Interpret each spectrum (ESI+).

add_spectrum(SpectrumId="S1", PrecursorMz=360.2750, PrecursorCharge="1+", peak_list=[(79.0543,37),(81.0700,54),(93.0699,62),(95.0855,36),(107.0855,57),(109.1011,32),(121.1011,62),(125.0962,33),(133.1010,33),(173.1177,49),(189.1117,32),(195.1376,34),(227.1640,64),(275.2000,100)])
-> Likely formula C19H34O5 ([M+NH4]+, ion C19H38NO5+). Retention time: 4.1 min.
Assigned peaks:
  79.0543 = C6H7+
  81.0700 = C6H9+
  93.0699 = C7H9+
  95.0855 = C7H11+
  107.0855 = C8H11+
  109.1011 = C8H13+
  121.1011 = C9H13+
  125.0962 = C8H13O+
  133.1010 = C10H13+
  173.1177 = C9H17O3+
  189.1117 = C9H17O4+
  195.1376 = C12H19O2+
  227.1640 = C13H23O3+
  275.2000 = C18H27O2+ (loss of CH11NO3)

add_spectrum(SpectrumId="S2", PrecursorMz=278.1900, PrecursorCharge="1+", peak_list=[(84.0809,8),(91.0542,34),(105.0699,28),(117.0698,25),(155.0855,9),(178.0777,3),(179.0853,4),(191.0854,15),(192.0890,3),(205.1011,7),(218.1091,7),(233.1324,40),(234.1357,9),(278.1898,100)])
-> [M+H]+, C20H23N, CN(C)CCC=C1c2ccccc2CCc2ccccc21, Amitriptyline [level 2]. Belongs to Benzenoids > Dibenzocycloheptenes. Retention time: 3.8 min.
Assigned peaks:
  84.0809 = C5H10N+
  91.0542 = C7H7+ benzyl/tropylium
  105.0699 = C8H9+
  117.0698 = C9H9+
  155.0855 = C12H11+
  179.0853 = C14H11+ (loss of C6H13N)
  191.0854 = C15H11+ (loss of C5H13N)
  205.1011 = C16H13+ (piece *C=C1c2ccccc2CCc2ccccc21)
  218.1091 = C17H14+•
  233.1324 = C18H17+ (loss of C2H7N)
  278.1898 = C20H24N+ precursor

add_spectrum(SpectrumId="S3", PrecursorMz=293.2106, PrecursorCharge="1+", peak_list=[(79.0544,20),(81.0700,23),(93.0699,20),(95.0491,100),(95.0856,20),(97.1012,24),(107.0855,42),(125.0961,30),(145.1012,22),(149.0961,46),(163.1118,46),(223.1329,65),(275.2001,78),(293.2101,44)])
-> Composition C18H29O3+; not identified further. Retention time: 4.6 min.
Assigned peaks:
  79.0544 = C6H7+
  81.0700 = C6H9+
  93.0699 = C7H9+
  95.0491 = C6H7O+
  95.0856 = C7H11+
  97.1012 = C7H13+
  107.0855 = C8H11+
  125.0961 = C8H13O+
  145.1012 = C11H13+
  149.0961 = C10H13O+
  163.1118 = C11H15O+
  223.1329 = C13H19O3+ (loss of C5H10)
  275.2001 = C18H27O2+ (loss of H2O)
  293.2101 = C18H29O3+ precursor

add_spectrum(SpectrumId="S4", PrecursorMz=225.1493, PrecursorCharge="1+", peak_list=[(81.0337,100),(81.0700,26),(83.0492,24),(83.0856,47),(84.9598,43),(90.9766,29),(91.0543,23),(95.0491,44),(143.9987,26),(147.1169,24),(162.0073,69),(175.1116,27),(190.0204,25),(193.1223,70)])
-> Likely formula C13H20O3 ([M+H]+, ion C13H21O3+). Retention time: 3.8 min.
Possible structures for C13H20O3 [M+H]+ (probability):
  0.35 methyl 8-(furan-2-yl)octanoate, COC(=O)CCCCCCCc1ccco1
  0.65 not listed
Assigned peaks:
  81.0337 = C5H5O+
  81.0700 = C6H9+
  83.0492 = C5H7O+
  83.0856 = C6H11+
  91.0543 = C7H7+
  95.0491 = C6H7O+
  147.1169 = C11H15+ (loss of C2H6O3)
  175.1116 = C12H15O+ (loss of CH6O2)
  193.1223 = C12H17O2+ (loss of CH4O)

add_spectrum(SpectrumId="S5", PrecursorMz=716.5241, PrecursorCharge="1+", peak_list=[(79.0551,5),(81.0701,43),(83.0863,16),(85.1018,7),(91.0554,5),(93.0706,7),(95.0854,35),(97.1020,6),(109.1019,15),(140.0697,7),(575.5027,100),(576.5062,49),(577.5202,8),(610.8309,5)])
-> phosphatidylethanolamine; PE 34:2; C39H74NO8P; [M+H]+. Retention time: 3.5 min.
Assigned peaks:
  79.0551 = C6H7+
  81.0701 = C6H9+
  83.0863 = C6H11+
  85.1018 = C6H13+
  93.0706 = C7H9+
  95.0854 = C7H11+
  97.1020 = C7H13+
  109.1019 = C8H13+
  140.0697 = C7H10NO2+
  575.5027 = C37H67O4+
  577.5202 = C37H69O4+

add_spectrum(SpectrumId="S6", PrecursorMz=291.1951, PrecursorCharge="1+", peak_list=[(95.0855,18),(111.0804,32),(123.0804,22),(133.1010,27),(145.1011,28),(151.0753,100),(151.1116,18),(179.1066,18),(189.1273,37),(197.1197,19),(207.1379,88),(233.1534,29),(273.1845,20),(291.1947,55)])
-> Composition C18H27O3+; not identified further. Retention time: 4.0 min.
Assigned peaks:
  95.0855 = C7H11+
  111.0804 = C7H11O+
  123.0804 = C8H11O+
  133.1010 = C10H13+
  145.1011 = C11H13+
  151.0753 = C9H11O2+
  151.1116 = C10H15O+
  179.1066 = C11H15O2+
  189.1273 = C13H17O+
  207.1379 = C13H19O2+ (loss of C5H8O)
  233.1534 = C15H21O2+ (loss of C3H6O)
  273.1845 = C18H25O2+ (loss of H2O)
  291.1947 = C18H27O3+ precursor

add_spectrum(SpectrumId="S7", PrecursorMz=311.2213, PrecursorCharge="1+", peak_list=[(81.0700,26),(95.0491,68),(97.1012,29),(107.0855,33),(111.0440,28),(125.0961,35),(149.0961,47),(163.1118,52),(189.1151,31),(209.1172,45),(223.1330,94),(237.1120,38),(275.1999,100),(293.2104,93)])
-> Composition C18H31O4+; not identified further. Retention time: 4.6 min.
Assigned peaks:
  81.0700 = C6H9+
  95.0491 = C6H7O+
  97.1012 = C7H13+
  107.0855 = C8H11+
  111.0440 = C6H7O2+
  125.0961 = C8H13O+
  149.0961 = C10H13O+
  163.1118 = C11H15O+
  209.1172 = C12H17O3+
  223.1330 = C13H19O3+ (loss of C5H12O)
  275.1999 = C18H27O2+ (loss of 2 H2O)
  293.2104 = C18H29O3+ (loss of H2O)

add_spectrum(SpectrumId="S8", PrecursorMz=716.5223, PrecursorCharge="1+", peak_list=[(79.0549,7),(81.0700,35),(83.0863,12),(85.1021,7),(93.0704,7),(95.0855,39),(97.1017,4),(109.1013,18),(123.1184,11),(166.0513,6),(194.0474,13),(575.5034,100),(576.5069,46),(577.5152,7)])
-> [M+H]+ of PE 34:2, C39H74NO8P (rule-based lipid annotation). Retention time: 4.3 min.
Assigned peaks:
  79.0549 = C6H7+
  81.0700 = C6H9+
  83.0863 = C6H11+
  85.1021 = C6H13+
  93.0704 = C7H9+
  95.0855 = C7H11+
  97.1017 = C7H13+
  109.1013 = C8H13+
  575.5034 = C37H67O4+

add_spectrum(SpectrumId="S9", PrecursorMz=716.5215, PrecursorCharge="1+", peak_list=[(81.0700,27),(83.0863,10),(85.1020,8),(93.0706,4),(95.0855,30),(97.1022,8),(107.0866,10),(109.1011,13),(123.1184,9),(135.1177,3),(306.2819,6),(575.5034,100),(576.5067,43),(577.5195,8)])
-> Level 3: PE 34:2 | C39H74NO8P | [M+H]+. Retention time: 3.8 min.
Assigned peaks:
  81.0700 = C6H9+
  83.0863 = C6H11+
  85.1020 = C6H13+
  95.0855 = C7H11+
  109.1011 = C8H13+
  575.5034 = C37H67O4+
  577.5195 = C37H69O4+

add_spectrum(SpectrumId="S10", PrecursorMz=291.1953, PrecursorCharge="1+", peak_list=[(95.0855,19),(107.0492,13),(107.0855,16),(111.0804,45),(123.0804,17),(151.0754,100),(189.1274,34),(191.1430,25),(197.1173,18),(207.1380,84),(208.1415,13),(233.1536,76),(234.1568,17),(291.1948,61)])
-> Composition C18H27O3+; not identified further. Retention time: 4.1 min.
Assigned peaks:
  95.0855 = C7H11+
  107.0492 = C7H7O+
  107.0855 = C8H11+
  111.0804 = C7H11O+
  123.0804 = C8H11O+
  151.0754 = C9H11O2+
  189.1274 = C13H17O+
  191.1430 = C13H19O+
  197.1173 = C11H17O3+ (loss of C7H10)
  207.1380 = C13H19O2+ (loss of C5H8O)
  233.1536 = C15H21O2+ (loss of C3H6O)
  291.1948 = C18H27O3+ precursor

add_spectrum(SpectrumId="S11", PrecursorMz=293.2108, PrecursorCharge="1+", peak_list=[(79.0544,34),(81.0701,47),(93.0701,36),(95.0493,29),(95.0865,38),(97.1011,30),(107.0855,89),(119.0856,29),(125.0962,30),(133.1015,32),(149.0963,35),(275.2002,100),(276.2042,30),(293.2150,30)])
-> Composition C18H29O3+; not identified further. Class: Fatty Acyls. Retention time: 4.5 min.
Assigned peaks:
  79.0544 = C6H7+
  81.0701 = C6H9+
  93.0701 = C7H9+
  95.0493 = C6H7O+
  95.0865 = C7H11+
  97.1011 = C7H13+
  107.0855 = C8H11+
  119.0856 = C9H11+
  125.0962 = C8H13O+
  133.1015 = C10H13+
  149.0963 = C10H13O+
  275.2002 = C18H27O2+ (loss of H2O)

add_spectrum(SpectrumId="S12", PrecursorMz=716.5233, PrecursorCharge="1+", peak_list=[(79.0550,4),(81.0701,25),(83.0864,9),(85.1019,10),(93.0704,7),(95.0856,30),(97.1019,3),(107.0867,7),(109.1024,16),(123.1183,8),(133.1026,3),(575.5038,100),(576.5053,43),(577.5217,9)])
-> phosphatidylethanolamine; PE 34:2; C39H74NO8P; [M+H]+. Retention time: 4.6 min.
Assigned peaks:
  81.0701 = C6H9+
  83.0864 = C6H11+
  85.1019 = C6H13+
  93.0704 = C7H9+
  95.0856 = C7H11+
  575.5038 = C37H67O4+
  577.5217 = C37H69O4+

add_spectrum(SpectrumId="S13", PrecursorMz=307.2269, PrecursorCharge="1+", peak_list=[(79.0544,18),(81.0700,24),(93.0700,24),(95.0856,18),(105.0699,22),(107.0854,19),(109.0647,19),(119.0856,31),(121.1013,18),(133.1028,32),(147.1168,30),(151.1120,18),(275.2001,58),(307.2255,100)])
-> Composition C19H31O3+; not identified further. Retention time: 4.1 min.
Possible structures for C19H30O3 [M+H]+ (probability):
  0.07 CCC=CCC1=C(CCCCCCCC(=O)OC)CCC1=O (in silico)
  0.04 CCCC=CC1=C(CCCCCCCC(=O)OC)C(=O)CC1
  0.89 not listed
Assigned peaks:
  79.0544 = C6H7+
  81.0700 = C6H9+
  93.0700 = C7H9+
  95.0856 = C7H11+
  105.0699 = C8H9+
  107.0854 = C8H11+
  109.0647 = C7H9O+
  119.0856 = C9H11+
  121.1013 = C9H13+
  147.1168 = C11H15+
  151.1120 = C10H15O+
  275.2001 = C18H27O2+ (loss of CH4O)
  307.2255 = C19H31O3+ precursor

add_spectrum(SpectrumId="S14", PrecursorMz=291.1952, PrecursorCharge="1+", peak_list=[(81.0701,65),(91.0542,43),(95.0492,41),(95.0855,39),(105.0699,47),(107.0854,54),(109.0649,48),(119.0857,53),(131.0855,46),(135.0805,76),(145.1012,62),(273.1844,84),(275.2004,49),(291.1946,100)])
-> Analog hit: 8-[3-oxo-2-[(E)-pent-2-enyl]cyclopenten-1-yl]octanoic acid | CCC=CCC1=C(CCCCCCCC(=O)O)CCC1=O | [M+H]+ | delta -2.0157 | -H2. That gives C18H26O3 ([M+H]+). The formula is firmer than the structure. Retention time: 4.2 min.
Assigned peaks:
  81.0701 = C6H9+
  91.0542 = C7H7+
  95.0492 = C6H7O+
  95.0855 = C7H11+
  105.0699 = C8H9+
  107.0854 = C8H11+
  109.0649 = C7H9O+
  119.0857 = C9H11+
  131.0855 = C10H11+
  135.0805 = C9H11O+
  145.1012 = C11H13+
  273.1844 = C18H25O2+ (loss of H2O)
  291.1946 = C18H27O3+ precursor

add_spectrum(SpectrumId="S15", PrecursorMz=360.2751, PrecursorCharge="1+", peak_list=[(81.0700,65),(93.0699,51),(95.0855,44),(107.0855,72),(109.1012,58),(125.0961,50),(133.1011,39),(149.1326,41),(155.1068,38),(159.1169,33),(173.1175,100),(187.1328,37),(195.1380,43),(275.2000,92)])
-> Composition C19H38NO5+; not identified further. Retention time: 4.2 min.
Assigned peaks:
  81.0700 = C6H9+
  93.0699 = C7H9+
  95.0855 = C7H11+
  107.0855 = C8H11+
  109.1012 = C8H13+
  125.0961 = C8H13O+
  133.1011 = C10H13+
  149.1326 = C11H17+
  155.1068 = C9H15O2+
  159.1169 = C12H15+
  173.1175 = C9H17O3+
  187.1328 = C10H19O3+
  195.1380 = C12H19O2+
  275.2000 = C18H27O2+ (loss of CH11NO3)

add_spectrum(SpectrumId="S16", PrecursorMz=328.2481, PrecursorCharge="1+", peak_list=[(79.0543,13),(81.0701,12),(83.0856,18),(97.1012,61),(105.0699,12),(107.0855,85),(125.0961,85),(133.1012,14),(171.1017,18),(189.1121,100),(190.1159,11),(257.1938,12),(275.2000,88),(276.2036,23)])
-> Likely formula C18H30O4 ([M+NH4]+, ion C18H34NO4+). Retention time: 4.4 min.
Assigned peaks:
  79.0543 = C6H7+
  81.0701 = C6H9+
  83.0856 = C6H11+
  97.1012 = C7H13+
  105.0699 = C8H9+
  107.0855 = C8H11+
  125.0961 = C8H13O+
  133.1012 = C10H13+
  171.1017 = C9H15O3+
  189.1121 = C9H17O4+
  275.2000 = C18H27O2+ (loss of 2 H2O + NH3)

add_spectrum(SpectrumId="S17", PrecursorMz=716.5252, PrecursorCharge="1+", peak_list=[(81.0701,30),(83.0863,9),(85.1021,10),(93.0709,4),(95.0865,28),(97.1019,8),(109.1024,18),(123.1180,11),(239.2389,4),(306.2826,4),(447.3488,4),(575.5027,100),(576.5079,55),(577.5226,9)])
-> PE 34:2, C39H74NO8P, [M+H]+; phosphatidylethanolamine by its class-specific fragments. Sum composition; the individual chains are not resolved. Retention time: 3.7 min.
Assigned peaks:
  81.0701 = C6H9+
  83.0863 = C6H11+
  85.1021 = C6H13+
  95.0865 = C7H11+
  97.1019 = C7H13+
  447.3488 = C28H47O4+
  575.5027 = C37H67O4+

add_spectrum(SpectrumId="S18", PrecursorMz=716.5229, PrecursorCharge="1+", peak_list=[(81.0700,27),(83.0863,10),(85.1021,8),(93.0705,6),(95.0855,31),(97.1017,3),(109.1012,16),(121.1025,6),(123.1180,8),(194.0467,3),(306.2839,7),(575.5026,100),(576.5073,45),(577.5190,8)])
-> phosphatidylethanolamine; PE 34:2; C39H74NO8P; [M+H]+. Retention time: 4.4 min.
Assigned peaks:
  81.0700 = C6H9+
  83.0863 = C6H11+
  85.1021 = C6H13+
  93.0705 = C7H9+
  95.0855 = C7H11+
  109.1012 = C8H13+
  575.5026 = C37H67O4+
  577.5190 = C37H69O4+

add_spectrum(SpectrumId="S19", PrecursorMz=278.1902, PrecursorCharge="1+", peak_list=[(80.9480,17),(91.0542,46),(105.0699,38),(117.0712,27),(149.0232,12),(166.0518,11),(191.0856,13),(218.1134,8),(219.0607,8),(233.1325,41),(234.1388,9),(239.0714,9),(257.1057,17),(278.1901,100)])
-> Composition C20H24N+; not identified further. Class: Dibenzocycloheptenes. Retention time: 4.0 min.
Assigned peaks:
  91.0542 = C7H7+
  105.0699 = C8H9+
  191.0856 = C15H11+ (loss of C5H13N)
  233.1325 = C18H17+ (loss of C2H7N)
  278.1901 = C20H24N+ precursor

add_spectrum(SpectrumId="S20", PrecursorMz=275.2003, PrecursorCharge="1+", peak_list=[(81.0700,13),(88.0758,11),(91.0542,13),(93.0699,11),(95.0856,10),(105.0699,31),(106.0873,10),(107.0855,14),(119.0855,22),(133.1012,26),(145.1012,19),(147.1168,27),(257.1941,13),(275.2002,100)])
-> Composition C18H27O2+; not identified further. Class: Fatty Acyls. Retention time: 4.4 min.
Assigned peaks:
  81.0700 = C6H9+
  91.0542 = C7H7+
  93.0699 = C7H9+
  95.0856 = C7H11+
  105.0699 = C8H9+
  107.0855 = C8H11+
  119.0855 = C9H11+
  133.1012 = C10H13+
  145.1012 = C11H13+
  147.1168 = C11H15+
  275.2002 = C18H27O2+ precursor

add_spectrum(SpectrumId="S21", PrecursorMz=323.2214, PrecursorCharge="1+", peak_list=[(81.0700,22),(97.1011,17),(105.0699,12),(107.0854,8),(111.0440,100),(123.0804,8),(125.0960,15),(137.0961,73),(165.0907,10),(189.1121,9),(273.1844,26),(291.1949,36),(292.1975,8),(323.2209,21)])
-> Composition C19H31O4+; not identified further. Retention time: 4.4 min.
Assigned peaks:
  81.0700 = C6H9+
  97.1011 = C7H13+
  105.0699 = C8H9+
  107.0854 = C8H11+
  111.0440 = C6H7O2+
  123.0804 = C8H11O+
  125.0960 = C8H13O+
  137.0961 = C9H13O+
  165.0907 = C10H13O2+
  189.1121 = C9H17O4+
  273.1844 = C18H25O2+ (loss of CH6O2)
  291.1949 = C18H27O3+ (loss of CH4O)
  323.2209 = C19H31O4+ precursor

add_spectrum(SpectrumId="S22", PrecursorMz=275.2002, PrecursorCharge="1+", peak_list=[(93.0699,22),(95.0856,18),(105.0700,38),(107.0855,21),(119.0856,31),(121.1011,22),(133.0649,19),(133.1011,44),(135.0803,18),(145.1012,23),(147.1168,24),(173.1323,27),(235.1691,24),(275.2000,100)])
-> Composition C18H27O2+; not identified further. Class: Fatty Acyls. Retention time: 4.6 min.
Assigned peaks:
  93.0699 = C7H9+
  95.0856 = C7H11+
  105.0700 = C8H9+
  107.0855 = C8H11+
  119.0856 = C9H11+
  121.1011 = C9H13+
  133.0649 = C9H9O+
  133.1011 = C10H13+
  135.0803 = C9H11O+
  145.1012 = C11H13+
  147.1168 = C11H15+
  173.1323 = C13H17+
  235.1691 = C15H23O2+ (loss of C3H4)
  275.2000 = C18H27O2+ precursor

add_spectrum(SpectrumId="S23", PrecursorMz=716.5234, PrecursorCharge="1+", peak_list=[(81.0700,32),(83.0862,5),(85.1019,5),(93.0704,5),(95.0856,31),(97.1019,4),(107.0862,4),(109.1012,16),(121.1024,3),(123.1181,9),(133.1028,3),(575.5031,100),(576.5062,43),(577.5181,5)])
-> Lipid: PE 34:2 (C39H74NO8P, [M+H]+). Retention time: 3.6 min.
Assigned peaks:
  81.0700 = C6H9+
  83.0862 = C6H11+
  85.1019 = C6H13+
  93.0704 = C7H9+
  95.0856 = C7H11+
  109.1012 = C8H13+
  575.5031 = C37H67O4+
  577.5181 = C37H69O4+

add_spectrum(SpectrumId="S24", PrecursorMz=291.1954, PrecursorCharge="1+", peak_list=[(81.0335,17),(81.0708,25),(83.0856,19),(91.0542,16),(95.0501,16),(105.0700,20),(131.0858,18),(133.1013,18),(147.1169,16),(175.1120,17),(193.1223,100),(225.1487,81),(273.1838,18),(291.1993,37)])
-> Composition C18H27O3+; not identified further. Retention time: 3.8 min.
Assigned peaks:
  81.0335 = C5H5O+
  81.0708 = C6H9+
  83.0856 = C6H11+
  91.0542 = C7H7+
  95.0501 = C6H7O+
  105.0700 = C8H9+
  131.0858 = C10H11+
  133.1013 = C10H13+
  147.1169 = C11H15+
  175.1120 = C12H15O+
  193.1223 = C12H17O2+ (loss of C6H10O)
  225.1487 = C13H21O3+ (loss of C5H6)
  273.1838 = C18H25O2+ (loss of H2O)

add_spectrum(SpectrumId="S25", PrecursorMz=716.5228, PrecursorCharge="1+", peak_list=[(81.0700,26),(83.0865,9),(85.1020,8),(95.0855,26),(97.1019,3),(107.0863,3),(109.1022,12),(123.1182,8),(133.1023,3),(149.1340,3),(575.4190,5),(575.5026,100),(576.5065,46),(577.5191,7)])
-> Fragments are those of a phosphatidylethanolamine. Mass fits PE 34:2, C39H74NO8P, as [M+H]+. Retention time: 4.1 min.
Assigned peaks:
  81.0700 = C6H9+
  83.0865 = C6H11+
  85.1020 = C6H13+
  95.0855 = C7H11+
  575.5026 = C37H67O4+
  577.5191 = C37H69O4+

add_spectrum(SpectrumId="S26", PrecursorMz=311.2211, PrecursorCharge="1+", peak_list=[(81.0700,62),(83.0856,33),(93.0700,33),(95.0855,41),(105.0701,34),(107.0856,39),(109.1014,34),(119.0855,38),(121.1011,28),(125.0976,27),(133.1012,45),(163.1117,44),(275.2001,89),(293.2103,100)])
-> Composition C18H31O4+; not identified further. Class: Fatty Acyls. Retention time: 4.7 min.
Assigned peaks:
  81.0700 = C6H9+
  83.0856 = C6H11+
  93.0700 = C7H9+
  95.0855 = C7H11+
  105.0701 = C8H9+
  107.0856 = C8H11+
  109.1014 = C8H13+
  119.0855 = C9H11+
  121.1011 = C9H13+
  133.1012 = C10H13+
  163.1117 = C11H15O+
  275.2001 = C18H27O2+ (loss of 2 H2O)
  293.2103 = C18H29O3+ (loss of H2O)

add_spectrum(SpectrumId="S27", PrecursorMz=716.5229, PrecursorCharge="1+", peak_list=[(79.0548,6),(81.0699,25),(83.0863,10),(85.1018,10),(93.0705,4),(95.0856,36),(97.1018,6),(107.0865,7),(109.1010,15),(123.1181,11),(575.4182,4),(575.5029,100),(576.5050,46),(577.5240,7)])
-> phosphatidylethanolamine; PE 34:2; C39H74NO8P; [M+H]+. Retention time: 4.2 min.
Assigned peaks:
  79.0548 = C6H7+
  81.0699 = C6H9+
  83.0863 = C6H11+
  85.1018 = C6H13+
  95.0856 = C7H11+
  97.1018 = C7H13+
  107.0865 = C8H11+
  109.1010 = C8H13+
  575.5029 = C37H67O4+

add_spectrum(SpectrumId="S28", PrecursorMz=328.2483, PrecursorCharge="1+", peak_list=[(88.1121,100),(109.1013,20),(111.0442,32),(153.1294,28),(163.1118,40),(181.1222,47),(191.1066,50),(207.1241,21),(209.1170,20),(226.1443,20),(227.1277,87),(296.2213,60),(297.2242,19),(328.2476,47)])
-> Composition C18H34NO4+; not identified further. Retention time: 4.5 min.
Assigned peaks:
  88.1121 = C5H14N+
  109.1013 = C8H13+
  111.0442 = C6H7O2+
  163.1118 = C11H15O+
  181.1222 = C11H17O2+
  226.1443 = C12H20NO3+
  227.1277 = C12H19O4+
  296.2213 = C17H30NO3+ (loss of CH4O)
  328.2476 = C18H34NO4+ precursor

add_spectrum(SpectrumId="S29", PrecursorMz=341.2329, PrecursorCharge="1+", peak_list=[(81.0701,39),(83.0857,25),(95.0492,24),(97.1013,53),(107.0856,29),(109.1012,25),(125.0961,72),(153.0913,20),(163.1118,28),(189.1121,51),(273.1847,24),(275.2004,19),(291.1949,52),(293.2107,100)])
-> Composition C19H33O5+; not identified further. Retention time: 4.7 min.
Assigned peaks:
  81.0701 = C6H9+
  83.0857 = C6H11+
  95.0492 = C6H7O+
  97.1013 = C7H13+
  107.0856 = C8H11+
  109.1012 = C8H13+
  125.0961 = C8H13O+
  153.0913 = C9H13O2+
  163.1118 = C11H15O+
  189.1121 = C9H17O4+
  273.1847 = C18H25O2+ (loss of CH8O3)
  275.2004 = C18H27O2+ (loss of CH6O3)
  291.1949 = C18H27O3+ (loss of CH6O2)
  293.2107 = C18H29O3+ (loss of CH4O2)

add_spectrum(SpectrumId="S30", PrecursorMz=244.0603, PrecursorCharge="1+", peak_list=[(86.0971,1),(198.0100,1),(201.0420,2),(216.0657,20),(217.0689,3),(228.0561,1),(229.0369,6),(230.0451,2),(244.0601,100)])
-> Likely formula C13H9NO4 ([M+H]+, ion C13H10NO4+). Retention time: 3.5 min.
Assigned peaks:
  201.0420 = C11H7NO3+•
  216.0657 = C12H10NO3+ (loss of CO)
  229.0369 = C12H7NO4+•
  230.0451 = C12H8NO4+ (loss of CH2)
  244.0601 = C13H10NO4+ precursor

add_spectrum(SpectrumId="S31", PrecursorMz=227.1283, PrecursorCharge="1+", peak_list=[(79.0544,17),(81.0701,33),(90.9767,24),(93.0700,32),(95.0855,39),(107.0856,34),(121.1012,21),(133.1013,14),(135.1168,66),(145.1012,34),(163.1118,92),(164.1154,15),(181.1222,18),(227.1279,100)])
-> Composition C12H19O4+; not identified further. Retention time: 4.2 min.
Assigned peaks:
  79.0544 = C6H7+
  81.0701 = C6H9+
  93.0700 = C7H9+
  95.0855 = C7H11+
  107.0856 = C8H11+
  121.1012 = C9H13+
  133.1013 = C10H13+ (loss of C2H6O4)
  135.1168 = C10H15+ (loss of C2H4O4)
  145.1012 = C11H13+ (loss of CH6O4)
  163.1118 = C11H15O+ (loss of CH2O2 + H2O)
  181.1222 = C11H17O2+ (loss of CH2O2)
  227.1279 = C12H19O4+ precursor

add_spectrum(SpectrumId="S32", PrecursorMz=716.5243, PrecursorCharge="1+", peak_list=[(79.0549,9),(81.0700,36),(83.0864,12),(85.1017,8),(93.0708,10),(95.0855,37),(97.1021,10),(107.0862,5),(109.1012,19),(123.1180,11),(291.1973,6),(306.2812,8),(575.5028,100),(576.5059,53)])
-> Fragments are those of a phosphatidylethanolamine. Mass fits PE 34:2, C39H74NO8P, as [M+H]+. Retention time: 3.9 min.
Assigned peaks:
  79.0549 = C6H7+
  81.0700 = C6H9+
  83.0864 = C6H11+
  85.1017 = C6H13+
  93.0708 = C7H9+
  95.0855 = C7H11+
  97.1021 = C7H13+
  107.0862 = C8H11+
  109.1012 = C8H13+
  575.5028 = C37H67O4+

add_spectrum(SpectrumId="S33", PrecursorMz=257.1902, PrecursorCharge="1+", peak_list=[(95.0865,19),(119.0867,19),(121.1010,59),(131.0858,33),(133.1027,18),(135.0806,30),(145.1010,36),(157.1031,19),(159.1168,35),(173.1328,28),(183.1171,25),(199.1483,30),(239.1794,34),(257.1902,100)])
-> Composition C18H25O+; not identified further. Class: Prenol lipids. Retention time: 4.7 min.
Assigned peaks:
  95.0865 = C7H11+
  121.1010 = C9H13+
  131.0858 = C10H11+
  135.0806 = C9H11O+
  145.1010 = C11H13+
  159.1168 = C12H15+ (loss of C6H10O)
  173.1328 = C13H17+ (loss of C5H8O)
  183.1171 = C14H15+ (loss of C4H10O)
  199.1483 = C15H19+ (loss of C3H6O)
  239.1794 = C18H23+ (loss of H2O)
  257.1902 = C18H25O+ precursor

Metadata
Organism or sample type: Zea mays with Bacillus subtilis
Acquired on: Q-Exactive
Study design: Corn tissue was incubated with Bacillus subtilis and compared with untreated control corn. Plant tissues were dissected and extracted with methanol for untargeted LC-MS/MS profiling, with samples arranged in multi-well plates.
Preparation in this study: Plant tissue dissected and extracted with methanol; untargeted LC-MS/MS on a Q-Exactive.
Treatment: Bacillus subtilis inoculation
Material: corn plant tissue
Extract: methanol
Project: Corn-Bacillus Interaction V
Accession: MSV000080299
